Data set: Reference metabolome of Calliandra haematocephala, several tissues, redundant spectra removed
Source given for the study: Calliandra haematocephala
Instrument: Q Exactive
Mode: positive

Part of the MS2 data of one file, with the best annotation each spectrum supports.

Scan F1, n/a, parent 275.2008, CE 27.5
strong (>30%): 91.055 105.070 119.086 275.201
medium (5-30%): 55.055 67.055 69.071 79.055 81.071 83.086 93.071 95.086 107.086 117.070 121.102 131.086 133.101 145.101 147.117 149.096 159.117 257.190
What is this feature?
Ion formula C18H27O2+; adduct and structure open. Class: Fatty Acyls.
Annotated peaks: m/z 55.055 C4H7+; m/z 67.055 C5H7+; m/z 69.071 C5H9+; m/z 79.055 C6H7+ loss of C12H20O2; m/z 81.071 C6H9+ loss of C12H18O2; m/z 83.086 C6H11+ loss of C12H16O2; m/z 91.055 C7H7+ loss of C11H20O2; m/z 93.071 C7H9+ loss of C11H18O2; m/z 95.086 C7H11+ loss of C11H16O2; m/z 105.070 C8H9+ loss of C10H18O2; m/z 107.086 C8H11+ loss of C10H16O2; m/z 117.070 C9H9+ loss of C9H18O2; m/z 119.086 C9H11+ loss of C9H16O2; m/z 121.102 C9H13+ loss of C9H14O2; m/z 131.086 C10H11+ loss of C8H16O2; m/z 133.101 C10H13+ loss of C8H14O2; m/z 145.101 C11H13+ loss of C7H14O2; m/z 147.117 C11H15+ loss of C7H12O2; m/z 149.096 C10H13O+ loss of C8H14O; m/z 159.117 C12H15+ loss of C6H12O2; m/z 257.190 C18H25O+ loss of H2O; m/z 275.201 C18H27O2+ (precursor)

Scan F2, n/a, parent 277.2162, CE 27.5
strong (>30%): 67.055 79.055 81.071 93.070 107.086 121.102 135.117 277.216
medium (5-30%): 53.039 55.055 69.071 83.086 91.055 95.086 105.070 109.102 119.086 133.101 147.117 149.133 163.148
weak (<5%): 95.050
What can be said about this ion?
Ion formula C18H29O2+; adduct and structure open. Class: Fatty Acyls.
Annotated peaks: m/z 53.039 C4H5+; m/z 55.055 C4H7+; m/z 67.055 C5H7+; m/z 69.071 C5H9+; m/z 79.055 C6H7+ loss of C12H22O2; m/z 81.071 C6H9+ loss of C12H20O2; m/z 83.086 C6H11+ loss of C12H18O2; m/z 91.055 C7H7+ loss of C11H22O2; m/z 93.070 C7H9+ loss of C11H20O2; m/z 95.050 C6H7O+ loss of C12H22O; m/z 95.086 C7H11+ loss of C11H18O2; m/z 105.070 C8H9+ loss of C10H20O2; m/z 107.086 C8H11+ loss of C10H18O2; m/z 109.102 C8H13+ loss of C10H16O2; m/z 119.086 C9H11+ loss of C9H18O2; m/z 121.102 C9H13+ loss of C9H16O2; m/z 133.101 C10H13+ loss of C8H16O2; m/z 135.117 C10H15+ loss of C8H14O2; m/z 147.117 C11H15+ loss of C7H14O2; m/z 149.133 C11H17+ loss of C7H12O2; m/z 163.148 C12H19+ loss of C6H10O2; m/z 277.216 C18H29O2+ (precursor)

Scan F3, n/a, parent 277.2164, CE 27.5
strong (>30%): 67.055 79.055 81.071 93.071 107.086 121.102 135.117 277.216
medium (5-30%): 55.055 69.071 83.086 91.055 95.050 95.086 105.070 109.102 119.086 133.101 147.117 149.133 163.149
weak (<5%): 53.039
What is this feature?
Ion formula C18H29O2+; adduct and structure open. Class: Fatty Acyls.
Annotated peaks: m/z 53.039 C4H5+; m/z 55.055 C4H7+; m/z 67.055 C5H7+; m/z 69.071 C5H9+; m/z 79.055 C6H7+ loss of C12H22O2; m/z 81.071 C6H9+ loss of C12H20O2; m/z 83.086 C6H11+ loss of C12H18O2; m/z 91.055 C7H7+ loss of C11H22O2; m/z 93.071 C7H9+ loss of C11H20O2; m/z 95.050 C6H7O+ loss of C12H22O; m/z 95.086 C7H11+ loss of C11H18O2; m/z 105.070 C8H9+ loss of C10H20O2; m/z 107.086 C8H11+ loss of C10H18O2; m/z 109.102 C8H13+ loss of C10H16O2; m/z 119.086 C9H11+ loss of C9H18O2; m/z 121.102 C9H13+ loss of C9H16O2; m/z 133.101 C10H13+ loss of C8H16O2; m/z 135.117 C10H15+ loss of C8H14O2; m/z 147.117 C11H15+ loss of C7H14O2; m/z 149.133 C11H17+ loss of C7H12O2; m/z 163.149 C12H19+ loss of C6H10O2; m/z 277.216 C18H29O2+ (precursor)

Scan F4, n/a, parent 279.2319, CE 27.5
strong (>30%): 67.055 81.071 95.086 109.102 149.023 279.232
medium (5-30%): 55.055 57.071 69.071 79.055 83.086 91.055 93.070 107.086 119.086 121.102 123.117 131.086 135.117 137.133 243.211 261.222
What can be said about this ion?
Ion formula C18H31O2+; adduct and structure open. Class: Fatty Acyls.
Annotated peaks: m/z 55.055 C4H7+; m/z 57.071 C4H9+; m/z 67.055 C5H7+; m/z 69.071 C5H9+; m/z 79.055 C6H7+; m/z 81.071 C6H9+ loss of C12H22O2; m/z 83.086 C6H11+ loss of C12H20O2; m/z 91.055 C7H7+ loss of C11H24O2; m/z 93.070 C7H9+ loss of C11H22O2; m/z 95.086 C7H11+ loss of C11H20O2; m/z 107.086 C8H11+ loss of C10H20O2; m/z 109.102 C8H13+ loss of C10H18O2; m/z 119.086 C9H11+ loss of C9H20O2; m/z 121.102 C9H13+ loss of C9H18O2; m/z 123.117 C9H15+ loss of C9H16O2; m/z 131.086 C10H11+ loss of C8H20O2; m/z 135.117 C10H15+ loss of C8H16O2; m/z 137.133 C10H17+ loss of C8H14O2; m/z 243.211 C18H27+ loss of 2 H2O; m/z 261.222 C18H29O+ loss of H2O; m/z 279.232 C18H31O2+ (precursor)

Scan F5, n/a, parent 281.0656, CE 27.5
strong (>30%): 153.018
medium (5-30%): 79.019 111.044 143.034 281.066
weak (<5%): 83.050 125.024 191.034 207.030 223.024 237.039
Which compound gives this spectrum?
Likely formula C13H12O7 ([M+H]+, ion C13H13O7+). Class: Benzene and substituted derivatives.
Annotated peaks: m/z 79.019 C5H3O+; m/z 111.044 C6H7O2+ loss of C7H6O5; m/z 143.034 C6H7O4+ loss of C7H6O3; m/z 153.018 C7H5O4+ loss of C6H8O3; m/z 281.066 C13H13O7+ (precursor)

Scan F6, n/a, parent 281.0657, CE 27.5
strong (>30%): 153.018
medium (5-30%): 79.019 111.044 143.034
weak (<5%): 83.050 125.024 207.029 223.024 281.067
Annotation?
Likely formula C13H12O7 ([M+H]+, ion C13H13O7+). Class: Benzene and substituted derivatives.
Annotated peaks: m/z 79.019 C5H3O+; m/z 111.044 C6H7O2+ loss of C7H6O5; m/z 143.034 C6H7O4+ loss of C7H6O3; m/z 153.018 C7H5O4+ loss of C6H8O3; m/z 281.067 C13H13O7+ (precursor)

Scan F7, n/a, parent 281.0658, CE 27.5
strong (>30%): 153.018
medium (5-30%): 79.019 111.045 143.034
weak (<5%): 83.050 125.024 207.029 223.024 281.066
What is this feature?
Likely formula C13H12O7 ([M+H]+, ion C13H13O7+). Class: Benzene and substituted derivatives.
Annotated peaks: m/z 79.019 C5H3O+; m/z 111.045 C6H7O2+ loss of C7H6O5; m/z 125.024 C6H5O3+ loss of C7H8O4; m/z 143.034 C6H7O4+ loss of C7H6O3; m/z 153.018 C7H5O4+ loss of C6H8O3; m/z 281.066 C13H13O7+ (precursor)

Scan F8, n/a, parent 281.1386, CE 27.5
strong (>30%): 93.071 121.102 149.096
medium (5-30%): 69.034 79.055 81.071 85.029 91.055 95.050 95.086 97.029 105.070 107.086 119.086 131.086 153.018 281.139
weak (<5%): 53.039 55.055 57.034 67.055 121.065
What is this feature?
Ion formula C15H21O5+; adduct and structure open.
Annotated peaks: m/z 53.039 C4H5+; m/z 57.034 C3H5O+; m/z 67.055 C5H7+; m/z 69.034 C4H5O+; m/z 79.055 C6H7+; m/z 81.071 C6H9+; m/z 85.029 C4H5O2+ loss of C11H16O3; m/z 91.055 C7H7+ loss of C8H14O5; m/z 93.071 C7H9+ loss of C8H12O5; m/z 95.050 C6H7O+ loss of C9H14O4; m/z 95.086 C7H11+ loss of C8H10O5; m/z 97.029 C5H5O2+ loss of C10H16O3; m/z 105.070 C8H9+ loss of C7H12O5; m/z 107.086 C8H11+ loss of C7H10O5; m/z 119.086 C9H11+ loss of C6H10O5; m/z 121.065 C8H9O+ loss of C7H12O4; m/z 121.102 C9H13+ loss of C6H8O5; m/z 131.086 C10H11+ loss of C5H10O5; m/z 149.096 C10H13O+ loss of C5H8O4; m/z 153.018 C7H5O4+ loss of C8H16O; m/z 281.139 C15H21O5+ (precursor)

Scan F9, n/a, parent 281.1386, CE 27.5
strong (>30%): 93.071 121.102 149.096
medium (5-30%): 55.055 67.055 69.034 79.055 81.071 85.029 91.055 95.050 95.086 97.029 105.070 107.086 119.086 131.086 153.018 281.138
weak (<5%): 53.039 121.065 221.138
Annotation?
Ion formula C15H21O5+; adduct and structure open.
Annotated peaks: m/z 55.055 C4H7+; m/z 67.055 C5H7+; m/z 69.034 C4H5O+; m/z 79.055 C6H7+; m/z 81.071 C6H9+; m/z 85.029 C4H5O2+ loss of C11H16O3; m/z 91.055 C7H7+ loss of C8H14O5; m/z 93.071 C7H9+ loss of C8H12O5; m/z 95.050 C6H7O+ loss of C9H14O4; m/z 95.086 C7H11+ loss of C8H10O5; m/z 97.029 C5H5O2+ loss of C10H16O3; m/z 105.070 C8H9+ loss of C7H12O5; m/z 107.086 C8H11+ loss of C7H10O5; m/z 119.086 C9H11+ loss of C6H10O5; m/z 121.065 C8H9O+ loss of C7H12O4; m/z 121.102 C9H13+ loss of C6H8O5; m/z 131.086 C10H11+ loss of C5H10O5; m/z 149.096 C10H13O+ loss of C5H8O4; m/z 153.018 C7H5O4+ loss of C8H16O; m/z 281.138 C15H21O5+ (precursor)

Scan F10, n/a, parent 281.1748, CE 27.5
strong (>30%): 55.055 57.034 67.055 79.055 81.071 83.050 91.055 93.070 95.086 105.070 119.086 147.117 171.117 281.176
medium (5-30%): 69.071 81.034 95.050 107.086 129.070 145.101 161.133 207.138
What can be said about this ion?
Ion formula C16H25O4+; adduct and structure open.
Annotated peaks: m/z 55.055 C4H7+; m/z 57.034 C3H5O+; m/z 67.055 C5H7+; m/z 69.071 C5H9+; m/z 79.055 C6H7+; m/z 81.034 C5H5O+; m/z 81.071 C6H9+; m/z 83.050 C5H7O+ loss of C11H18O3; m/z 91.055 C7H7+ loss of C9H18O4; m/z 93.070 C7H9+ loss of C9H16O4; m/z 95.050 C6H7O+ loss of C10H18O3; m/z 95.086 C7H11+ loss of C9H14O4; m/z 105.070 C8H9+ loss of C8H16O4; m/z 107.086 C8H11+ loss of C8H14O4; m/z 119.086 C9H11+ loss of C7H14O4; m/z 129.070 C10H9+ loss of C6H16O4; m/z 145.101 C11H13+ loss of C5H12O4; m/z 147.117 C11H15+ loss of C5H10O4; m/z 161.133 C12H17+ loss of C4H8O4; m/z 171.117 C13H15+ loss of C3H10O4; m/z 207.138 C13H19O2+ loss of C3H6O2; m/z 281.176 C16H25O4+ (precursor)

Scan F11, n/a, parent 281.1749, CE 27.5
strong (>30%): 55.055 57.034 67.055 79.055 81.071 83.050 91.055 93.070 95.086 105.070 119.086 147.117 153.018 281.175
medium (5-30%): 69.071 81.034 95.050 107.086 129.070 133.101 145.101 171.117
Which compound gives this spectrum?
Ion formula C16H25O4+; adduct and structure open.
Annotated peaks: m/z 55.055 C4H7+; m/z 57.034 C3H5O+; m/z 67.055 C5H7+; m/z 69.071 C5H9+; m/z 79.055 C6H7+; m/z 81.034 C5H5O+; m/z 81.071 C6H9+; m/z 83.050 C5H7O+ loss of C11H18O3; m/z 91.055 C7H7+ loss of C9H18O4; m/z 93.070 C7H9+ loss of C9H16O4; m/z 95.050 C6H7O+ loss of C10H18O3; m/z 95.086 C7H11+ loss of C9H14O4; m/z 105.070 C8H9+ loss of C8H16O4; m/z 107.086 C8H11+ loss of C8H14O4; m/z 119.086 C9H11+ loss of C7H14O4; m/z 129.070 C10H9+ loss of C6H16O4; m/z 133.101 C10H13+ loss of C6H12O4; m/z 145.101 C11H13+ loss of C5H12O4; m/z 147.117 C11H15+ loss of C5H10O4; m/z 153.018 C7H5O4+ loss of C9H20; m/z 171.117 C13H15+ loss of C3H10O4; m/z 281.175 C16H25O4+ (precursor)

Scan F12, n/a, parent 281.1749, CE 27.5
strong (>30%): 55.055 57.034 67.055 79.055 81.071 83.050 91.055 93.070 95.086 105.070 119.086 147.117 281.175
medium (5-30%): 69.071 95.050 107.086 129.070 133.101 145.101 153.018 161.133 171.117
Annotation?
Ion formula C16H25O4+; adduct and structure open.
Annotated peaks: m/z 55.055 C4H7+; m/z 57.034 C3H5O+; m/z 67.055 C5H7+; m/z 69.071 C5H9+; m/z 79.055 C6H7+; m/z 81.071 C6H9+; m/z 83.050 C5H7O+ loss of C11H18O3; m/z 91.055 C7H7+ loss of C9H18O4; m/z 93.070 C7H9+ loss of C9H16O4; m/z 95.050 C6H7O+ loss of C10H18O3; m/z 95.086 C7H11+ loss of C9H14O4; m/z 105.070 C8H9+ loss of C8H16O4; m/z 107.086 C8H11+ loss of C8H14O4; m/z 119.086 C9H11+ loss of C7H14O4; m/z 129.070 C10H9+ loss of C6H16O4; m/z 133.101 C10H13+ loss of C6H12O4; m/z 145.101 C11H13+ loss of C5H12O4; m/z 147.117 C11H15+ loss of C5H10O4; m/z 153.018 C7H5O4+ loss of C9H20; m/z 161.133 C12H17+ loss of C4H8O4; m/z 171.117 C13H15+ loss of C3H10O4; m/z 281.175 C16H25O4+ (precursor)

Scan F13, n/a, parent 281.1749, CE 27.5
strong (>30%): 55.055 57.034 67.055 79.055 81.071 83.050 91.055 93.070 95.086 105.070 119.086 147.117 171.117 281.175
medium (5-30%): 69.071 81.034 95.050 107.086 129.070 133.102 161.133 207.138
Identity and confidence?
Ion formula C16H25O4+; adduct and structure open.
Annotated peaks: m/z 55.055 C4H7+; m/z 57.034 C3H5O+; m/z 67.055 C5H7+; m/z 69.071 C5H9+; m/z 79.055 C6H7+; m/z 81.034 C5H5O+; m/z 81.071 C6H9+; m/z 83.050 C5H7O+ loss of C11H18O3; m/z 91.055 C7H7+ loss of C9H18O4; m/z 93.070 C7H9+ loss of C9H16O4; m/z 95.050 C6H7O+ loss of C10H18O3; m/z 95.086 C7H11+ loss of C9H14O4; m/z 105.070 C8H9+ loss of C8H16O4; m/z 107.086 C8H11+ loss of C8H14O4; m/z 119.086 C9H11+ loss of C7H14O4; m/z 129.070 C10H9+ loss of C6H16O4; m/z 133.102 C10H13+ loss of C6H12O4; m/z 147.117 C11H15+ loss of C5H10O4; m/z 161.133 C12H17+ loss of C4H8O4; m/z 171.117 C13H15+ loss of C3H10O4; m/z 207.138 C13H19O2+ loss of C3H6O2; m/z 281.175 C16H25O4+ (precursor)

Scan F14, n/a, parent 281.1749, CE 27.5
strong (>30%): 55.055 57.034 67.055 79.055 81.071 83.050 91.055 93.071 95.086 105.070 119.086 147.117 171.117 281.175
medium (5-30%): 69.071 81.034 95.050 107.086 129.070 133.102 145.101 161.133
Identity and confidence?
Ion formula C16H25O4+; adduct and structure open.
Annotated peaks: m/z 55.055 C4H7+; m/z 57.034 C3H5O+; m/z 67.055 C5H7+; m/z 69.071 C5H9+; m/z 79.055 C6H7+; m/z 81.034 C5H5O+; m/z 81.071 C6H9+; m/z 83.050 C5H7O+ loss of C11H18O3; m/z 91.055 C7H7+ loss of C9H18O4; m/z 93.071 C7H9+ loss of C9H16O4; m/z 95.050 C6H7O+ loss of C10H18O3; m/z 95.086 C7H11+ loss of C9H14O4; m/z 105.070 C8H9+ loss of C8H16O4; m/z 107.086 C8H11+ loss of C8H14O4; m/z 119.086 C9H11+ loss of C7H14O4; m/z 129.070 C10H9+ loss of C6H16O4; m/z 133.102 C10H13+ loss of C6H12O4; m/z 145.101 C11H13+ loss of C5H12O4; m/z 147.117 C11H15+ loss of C5H10O4; m/z 161.133 C12H17+ loss of C4H8O4; m/z 171.117 C13H15+ loss of C3H10O4; m/z 281.175 C16H25O4+ (precursor)

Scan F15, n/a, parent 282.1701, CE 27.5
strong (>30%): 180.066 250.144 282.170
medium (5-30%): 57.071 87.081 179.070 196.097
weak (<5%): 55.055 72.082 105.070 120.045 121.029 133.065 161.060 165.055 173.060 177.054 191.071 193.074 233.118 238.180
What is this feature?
Likely formula C15H23NO4 ([M+H]+, ion C15H24NO4+).
Annotated peaks: m/z 55.055 C4H7+; m/z 57.071 C4H9+; m/z 87.081 C5H11O+ loss of C10H13NO3; m/z 179.070 C10H11O3+ loss of C5H13NO; m/z 180.066 C9H10NO3+ loss of C6H14O; m/z 196.097 C10H14NO3+ loss of C5H10O; m/z 233.118 C14H17O3+ loss of CH7NO; m/z 250.144 C14H20NO3+ loss of CH4O; m/z 282.170 C15H24NO4+ (precursor)

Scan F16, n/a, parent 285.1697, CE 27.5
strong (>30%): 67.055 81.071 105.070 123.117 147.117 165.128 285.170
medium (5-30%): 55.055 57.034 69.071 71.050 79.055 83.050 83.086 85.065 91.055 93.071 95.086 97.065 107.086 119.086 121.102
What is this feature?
Ion formula C15H25O5+; adduct and structure open.
Annotated peaks: m/z 55.055 C4H7+; m/z 57.034 C3H5O+; m/z 67.055 C5H7+; m/z 69.071 C5H9+; m/z 71.050 C4H7O+; m/z 79.055 C6H7+; m/z 81.071 C6H9+; m/z 83.050 C5H7O+; m/z 83.086 C6H11+; m/z 85.065 C5H9O+; m/z 91.055 C7H7+ loss of C8H18O5; m/z 93.071 C7H9+ loss of C8H16O5; m/z 95.086 C7H11+ loss of C8H14O5; m/z 97.065 C6H9O+ loss of C9H16O4; m/z 105.070 C8H9+ loss of C7H16O5; m/z 107.086 C8H11+ loss of C7H14O5; m/z 119.086 C9H11+ loss of C6H14O5; m/z 121.102 C9H13+ loss of C6H12O5; m/z 123.117 C9H15+ loss of C6H10O5; m/z 147.117 C11H15+ loss of C4H10O5; m/z 165.128 C11H17O+ loss of C4H8O4; m/z 285.170 C15H25O5+ (precursor)

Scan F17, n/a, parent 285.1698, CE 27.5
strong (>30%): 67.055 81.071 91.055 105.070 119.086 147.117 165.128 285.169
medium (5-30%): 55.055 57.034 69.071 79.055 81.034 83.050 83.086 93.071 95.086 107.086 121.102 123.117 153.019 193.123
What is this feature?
Ion formula C15H25O5+; adduct and structure open.
Annotated peaks: m/z 55.055 C4H7+; m/z 57.034 C3H5O+; m/z 67.055 C5H7+; m/z 69.071 C5H9+; m/z 79.055 C6H7+; m/z 81.034 C5H5O+; m/z 81.071 C6H9+; m/z 83.050 C5H7O+; m/z 83.086 C6H11+; m/z 91.055 C7H7+ loss of C8H18O5; m/z 93.071 C7H9+ loss of C8H16O5; m/z 95.086 C7H11+ loss of C8H14O5; m/z 105.070 C8H9+ loss of C7H16O5; m/z 107.086 C8H11+ loss of C7H14O5; m/z 119.086 C9H11+ loss of C6H14O5; m/z 121.102 C9H13+ loss of C6H12O5; m/z 123.117 C9H15+ loss of C6H10O5; m/z 147.117 C11H15+ loss of C4H10O5; m/z 153.019 C7H5O4+ loss of C8H20O; m/z 165.128 C11H17O+ loss of C4H8O4; m/z 193.123 C12H17O2+ loss of C3H8O3; m/z 285.169 C15H25O5+ (precursor)

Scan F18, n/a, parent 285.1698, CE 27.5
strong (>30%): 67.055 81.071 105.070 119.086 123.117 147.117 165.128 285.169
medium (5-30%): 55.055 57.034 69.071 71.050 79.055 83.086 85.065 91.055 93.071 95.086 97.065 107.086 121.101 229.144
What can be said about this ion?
Ion formula C15H25O5+; adduct and structure open.
Annotated peaks: m/z 55.055 C4H7+; m/z 57.034 C3H5O+; m/z 67.055 C5H7+; m/z 69.071 C5H9+; m/z 71.050 C4H7O+; m/z 79.055 C6H7+; m/z 81.071 C6H9+; m/z 83.086 C6H11+; m/z 85.065 C5H9O+; m/z 91.055 C7H7+ loss of C8H18O5; m/z 93.071 C7H9+ loss of C8H16O5; m/z 95.086 C7H11+ loss of C8H14O5; m/z 97.065 C6H9O+ loss of C9H16O4; m/z 105.070 C8H9+ loss of C7H16O5; m/z 107.086 C8H11+ loss of C7H14O5; m/z 119.086 C9H11+ loss of C6H14O5; m/z 121.101 C9H13+ loss of C6H12O5; m/z 123.117 C9H15+ loss of C6H10O5; m/z 147.117 C11H15+ loss of C4H10O5; m/z 165.128 C11H17O+ loss of C4H8O4; m/z 229.144 C12H21O4+ loss of C3H4O; m/z 285.169 C15H25O5+ (precursor)

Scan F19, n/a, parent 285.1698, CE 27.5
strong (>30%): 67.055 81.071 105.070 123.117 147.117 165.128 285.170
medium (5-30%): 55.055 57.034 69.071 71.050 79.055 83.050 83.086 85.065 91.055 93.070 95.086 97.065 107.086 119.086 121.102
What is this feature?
Ion formula C15H25O5+; adduct and structure open.
Annotated peaks: m/z 55.055 C4H7+; m/z 57.034 C3H5O+; m/z 67.055 C5H7+; m/z 69.071 C5H9+; m/z 71.050 C4H7O+; m/z 79.055 C6H7+; m/z 81.071 C6H9+; m/z 83.050 C5H7O+; m/z 83.086 C6H11+; m/z 85.065 C5H9O+; m/z 91.055 C7H7+ loss of C8H18O5; m/z 93.070 C7H9+ loss of C8H16O5; m/z 95.086 C7H11+ loss of C8H14O5; m/z 97.065 C6H9O+ loss of C9H16O4; m/z 105.070 C8H9+ loss of C7H16O5; m/z 107.086 C8H11+ loss of C7H14O5; m/z 119.086 C9H11+ loss of C6H14O5; m/z 121.102 C9H13+ loss of C6H12O5; m/z 123.117 C9H15+ loss of C6H10O5; m/z 147.117 C11H15+ loss of C4H10O5; m/z 165.128 C11H17O+ loss of C4H8O4; m/z 285.170 C15H25O5+ (precursor)

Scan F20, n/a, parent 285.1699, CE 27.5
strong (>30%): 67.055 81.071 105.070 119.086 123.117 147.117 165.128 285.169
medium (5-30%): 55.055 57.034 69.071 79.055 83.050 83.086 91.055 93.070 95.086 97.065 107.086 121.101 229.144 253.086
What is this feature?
Ion formula C15H25O5+; adduct and structure open.
Annotated peaks: m/z 55.055 C4H7+; m/z 57.034 C3H5O+; m/z 67.055 C5H7+; m/z 69.071 C5H9+; m/z 79.055 C6H7+; m/z 81.071 C6H9+; m/z 83.050 C5H7O+; m/z 83.086 C6H11+; m/z 91.055 C7H7+ loss of C8H18O5; m/z 93.070 C7H9+ loss of C8H16O5; m/z 95.086 C7H11+ loss of C8H14O5; m/z 97.065 C6H9O+ loss of C9H16O4; m/z 105.070 C8H9+ loss of C7H16O5; m/z 107.086 C8H11+ loss of C7H14O5; m/z 119.086 C9H11+ loss of C6H14O5; m/z 121.101 C9H13+ loss of C6H12O5; m/z 123.117 C9H15+ loss of C6H10O5; m/z 147.117 C11H15+ loss of C4H10O5; m/z 165.128 C11H17O+ loss of C4H8O4; m/z 229.144 C12H21O4+ loss of C3H4O; m/z 285.169 C15H25O5+ (precursor)
